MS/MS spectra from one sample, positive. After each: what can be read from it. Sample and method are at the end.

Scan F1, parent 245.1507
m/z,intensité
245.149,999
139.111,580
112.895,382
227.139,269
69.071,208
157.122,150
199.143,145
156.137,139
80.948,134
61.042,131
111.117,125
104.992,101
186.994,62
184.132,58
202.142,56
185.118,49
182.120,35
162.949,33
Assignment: Likely formula C11H20N2O4 ([M+H]+, ion C11H21N2O4+). Confidence 0.92. Eluted at 23 s.
Structure candidates for C11H20N2O4 [M+H]+, most likely first: 2-(carbamoylcarbamoyl)-2-ethyl-3-methylhexanoic acid, CCCC(C)C(CC)(C(=O)O)C(=O)NC(N)=O: 0.39 | something else: 0.61

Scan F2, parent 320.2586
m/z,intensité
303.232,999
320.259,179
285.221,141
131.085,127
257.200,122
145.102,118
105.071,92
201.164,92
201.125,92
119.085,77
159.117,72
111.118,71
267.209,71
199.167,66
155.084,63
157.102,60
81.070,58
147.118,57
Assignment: Composition C20H34NO2+; not identified further. Confidence 1.00. Eluted at 51 s.

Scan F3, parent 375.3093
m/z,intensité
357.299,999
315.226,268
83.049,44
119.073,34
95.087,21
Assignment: Likely formula C21H42O5 ([M+H]+, ion C21H43O5+). Confidence 0.99. Eluted at 157 s.
Structure candidates for C21H42O5 [M+H]+, most likely first: [3-hydroxy-2,2-bis(hydroxymethyl)propyl] hexadecanoate, CCCCCCCCCCCCCCCC(=O)OCC(CO)(CO)CO: 0.20 | something else: 0.80

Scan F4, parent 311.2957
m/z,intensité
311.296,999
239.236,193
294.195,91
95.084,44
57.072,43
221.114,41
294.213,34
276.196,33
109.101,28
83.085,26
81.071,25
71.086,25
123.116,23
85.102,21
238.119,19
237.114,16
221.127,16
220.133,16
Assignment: Composition C20H39O2+; not identified further. Confidence 0.94. Eluted at 239 s.
Structure candidates for C20H38O2 [M+H]+, most likely first: oleyl acetate, CCCCCCCCC=CCCCCCCCCOC(C)=O: 0.18 | something else: 0.82

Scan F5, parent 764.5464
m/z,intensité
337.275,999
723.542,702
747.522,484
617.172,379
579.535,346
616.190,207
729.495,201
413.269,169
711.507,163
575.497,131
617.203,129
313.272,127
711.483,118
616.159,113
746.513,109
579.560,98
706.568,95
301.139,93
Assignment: Composition C40H79NO10P+; not identified further. Likely class: Glycerophospholipids. Confidence 0.94. Eluted at 319 s.

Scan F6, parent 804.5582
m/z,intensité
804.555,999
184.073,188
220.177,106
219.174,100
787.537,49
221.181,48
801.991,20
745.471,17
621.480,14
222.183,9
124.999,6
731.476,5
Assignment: phosphatidylcholine; PC 38:7; C46H78NO8P; [M+H]+. Only the total of carbons and double bonds is known. Eluted at 340 s.

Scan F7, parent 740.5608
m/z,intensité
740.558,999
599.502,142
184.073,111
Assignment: Composition C42H79NO7P+; not identified further. Confidence 0.91. Eluted at 362 s.

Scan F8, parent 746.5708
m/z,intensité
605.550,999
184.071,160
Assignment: Composition C41H81NO8P+; not identified further. Confidence 0.99. Eluted at 447 s.

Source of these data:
Organism or sample type: Mus musculus
Sample: strain: C57BL/6; time: 24 weeks of age; treatment: high-fat diet plus streptozotocin; material: plasma
Dataset: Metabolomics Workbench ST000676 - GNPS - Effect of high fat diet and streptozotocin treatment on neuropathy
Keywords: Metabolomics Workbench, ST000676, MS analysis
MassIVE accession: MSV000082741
